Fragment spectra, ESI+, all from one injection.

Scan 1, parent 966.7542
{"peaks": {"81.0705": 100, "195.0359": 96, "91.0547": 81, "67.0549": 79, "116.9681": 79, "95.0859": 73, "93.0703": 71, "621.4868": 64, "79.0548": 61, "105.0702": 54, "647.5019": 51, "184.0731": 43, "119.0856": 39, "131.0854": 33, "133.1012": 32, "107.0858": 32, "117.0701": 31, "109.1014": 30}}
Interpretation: Level 3: C63H96O6 | [M+NH4]+ | TG 60:13 or isomer. Retention time: 1038 s.
Peaks:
  67.0549 C5H7+
  79.0548 C6H7+
  81.0705 C6H9+
  91.0547 C7H7+
  93.0703 C7H9+
  95.0859 C7H11+
  105.0702 C8H9+
  107.0858 C8H11+
  109.1014 C8H13+
  117.0701 C9H9+
  119.0856 C9H11+
  131.0854 C10H11+
  133.1012 C10H13+

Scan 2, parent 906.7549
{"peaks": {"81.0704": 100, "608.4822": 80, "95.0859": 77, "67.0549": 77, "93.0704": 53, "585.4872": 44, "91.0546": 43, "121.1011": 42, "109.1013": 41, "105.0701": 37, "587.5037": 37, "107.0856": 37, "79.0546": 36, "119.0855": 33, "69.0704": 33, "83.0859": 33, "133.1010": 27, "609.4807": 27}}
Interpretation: Likely formula C58H96O6 ([M+NH4]+, ion C58H100NO6+). Retention time: 1064 s.
Peaks:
  67.0549 C5H7+
  69.0704 C5H9+
  79.0546 C6H7+
  81.0704 C6H9+
  83.0859 C6H11+
  91.0546 C7H7+
  93.0704 C7H9+
  95.0859 C7H11+
  105.0701 C8H9+
  107.0856 C8H11+
  109.1013 C8H13+
  119.0855 C9H11+
  121.1011 C9H13+
  133.1010 C10H13+
  587.5037 C38H67O4+
  608.4822 C40H64O4+•

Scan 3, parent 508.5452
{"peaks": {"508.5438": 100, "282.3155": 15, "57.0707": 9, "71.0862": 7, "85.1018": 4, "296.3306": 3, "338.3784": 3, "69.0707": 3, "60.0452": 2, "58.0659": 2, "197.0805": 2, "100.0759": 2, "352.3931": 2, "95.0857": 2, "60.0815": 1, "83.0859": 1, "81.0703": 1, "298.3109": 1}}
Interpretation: The ion is C34H70NO+. Retention time: 1072 s.
Peaks:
  57.0707 C4H9+
  58.0659 C3H8N+
  60.0452 C2H6NO+
  60.0815 C3H10N+
  69.0707 C5H9+
  71.0862 C5H11+
  81.0703 C6H9+
  83.0859 C6H11+
  85.1018 C6H13+
  95.0857 C7H11+
  100.0759 C5H10NO+
  282.3155 C19H40N+
  298.3109 C19H40NO+
  338.3784 C23H48N+ loss of C11H22O
  508.5438 C34H70NO+ (precursor)

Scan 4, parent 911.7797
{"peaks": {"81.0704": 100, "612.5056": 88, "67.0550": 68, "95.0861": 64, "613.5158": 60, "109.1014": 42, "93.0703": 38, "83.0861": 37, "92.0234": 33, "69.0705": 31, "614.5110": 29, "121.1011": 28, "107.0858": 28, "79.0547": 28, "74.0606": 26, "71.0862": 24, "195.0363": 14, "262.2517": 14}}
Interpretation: The ion is C57H103N2O6+. Another ion of the same compound would help confirm this. Retention time: 1086 s.
Peaks:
  67.0550 C5H7+
  69.0705 C5H9+
  71.0862 C5H11+
  74.0606 C3H8NO+
  79.0547 C6H7+
  81.0704 C6H9+
  83.0861 C6H11+
  93.0703 C7H9+
  95.0861 C7H11+
  107.0858 C8H11+
  109.1014 C8H13+
  121.1011 C9H13+
  613.5158 C35H69N2O6+

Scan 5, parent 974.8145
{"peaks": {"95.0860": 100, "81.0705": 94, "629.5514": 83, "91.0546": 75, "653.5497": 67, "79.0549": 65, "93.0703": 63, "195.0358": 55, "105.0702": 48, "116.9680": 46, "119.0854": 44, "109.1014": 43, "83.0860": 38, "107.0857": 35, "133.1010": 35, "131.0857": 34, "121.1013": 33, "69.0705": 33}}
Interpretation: Best ion formula, uncertain: C63H108NO6+. Retention time: 1102 s.
Peaks:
  69.0705 C5H9+
  79.0549 C6H7+
  81.0705 C6H9+
  83.0860 C6H11+
  91.0546 C7H7+
  93.0703 C7H9+
  95.0860 C7H11+
  105.0702 C8H9+
  107.0857 C8H11+
  109.1014 C8H13+
  119.0854 C9H11+
  121.1013 C9H13+
  131.0857 C10H11+
  133.1010 C10H13+
  629.5514 C41H73O4+

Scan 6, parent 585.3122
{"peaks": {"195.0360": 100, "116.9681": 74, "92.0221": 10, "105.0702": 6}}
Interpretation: No confident match or formula. Retention time: 1112 s.

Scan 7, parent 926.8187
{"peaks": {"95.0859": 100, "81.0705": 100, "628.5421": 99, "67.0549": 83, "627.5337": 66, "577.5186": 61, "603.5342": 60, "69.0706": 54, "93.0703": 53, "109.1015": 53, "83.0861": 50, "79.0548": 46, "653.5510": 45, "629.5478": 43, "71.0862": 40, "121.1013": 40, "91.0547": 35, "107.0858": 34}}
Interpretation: The ion is C59H108NO6+. Retention time: 1124 s.
Peaks:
  67.0549 C5H7+
  69.0706 C5H9+
  71.0862 C5H11+
  79.0548 C6H7+
  81.0705 C6H9+
  83.0861 C6H11+
  91.0547 C7H7+
  93.0703 C7H9+
  95.0859 C7H11+
  107.0858 C8H11+
  109.1015 C8H13+
  121.1013 C9H13+
  653.5510 C43H73O4+

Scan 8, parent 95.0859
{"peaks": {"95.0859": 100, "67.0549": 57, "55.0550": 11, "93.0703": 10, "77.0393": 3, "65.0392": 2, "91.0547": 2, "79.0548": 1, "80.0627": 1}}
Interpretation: The ion is C7H11+. Retention time: 1147 s.
Ranked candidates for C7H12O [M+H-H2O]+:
  0.13 2E,4Z-Heptadien-1-ol, CCC=CC=CCO
  0.87 none of these
Peaks:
  55.0550 C4H7+ loss of C3H4
  67.0549 C5H7+ loss of C2H4
  95.0859 C7H11+ (precursor)

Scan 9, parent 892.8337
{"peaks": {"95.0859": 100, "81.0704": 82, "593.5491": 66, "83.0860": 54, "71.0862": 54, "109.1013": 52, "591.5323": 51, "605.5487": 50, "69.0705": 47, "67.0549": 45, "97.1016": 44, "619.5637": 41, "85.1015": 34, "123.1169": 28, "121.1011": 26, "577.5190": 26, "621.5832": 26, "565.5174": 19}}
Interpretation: Likely formula C56H106O6 ([M+NH4]+, ion C56H110NO6+). Class: Glycerolipids. Retention time: 1156 s.
Peaks:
  67.0549 C5H7+
  69.0705 C5H9+
  71.0862 C5H11+
  81.0704 C6H9+
  83.0860 C6H11+
  85.1015 C6H13+
  95.0859 C7H11+
  97.1016 C7H13+
  109.1013 C8H13+
  121.1011 C9H13+
  123.1169 C9H15+
  577.5190 C37H69O4+
  621.5832 C40H77O4+

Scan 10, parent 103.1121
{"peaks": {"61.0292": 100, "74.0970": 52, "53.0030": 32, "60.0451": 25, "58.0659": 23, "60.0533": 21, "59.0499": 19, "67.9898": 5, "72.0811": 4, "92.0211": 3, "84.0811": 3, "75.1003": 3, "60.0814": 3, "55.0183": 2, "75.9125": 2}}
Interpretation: No annotation. Retention time: 1204 s.

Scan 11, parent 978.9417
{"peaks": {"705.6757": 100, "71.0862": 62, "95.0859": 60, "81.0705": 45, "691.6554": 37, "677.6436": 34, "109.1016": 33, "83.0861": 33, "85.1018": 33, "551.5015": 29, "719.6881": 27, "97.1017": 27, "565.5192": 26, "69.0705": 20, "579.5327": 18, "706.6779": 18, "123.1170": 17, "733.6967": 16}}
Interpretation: Best ion formula, uncertain: C62H124NO6+. Retention time: 1221 s.
Peaks:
  69.0705 C5H9+
  71.0862 C5H11+
  81.0705 C6H9+
  83.0861 C6H11+
  85.1018 C6H13+
  95.0859 C7H11+
  97.1017 C7H13+
  109.1016 C8H13+
  123.1170 C9H15+
  565.5192 C36H69O4+
  705.6757 C46H89O4+

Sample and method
Species: Homo sapiens
Acquired on: Q-Exactive MS
Study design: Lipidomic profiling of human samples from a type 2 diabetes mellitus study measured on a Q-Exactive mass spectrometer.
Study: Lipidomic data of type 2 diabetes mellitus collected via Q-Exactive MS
Tags: metabolomics
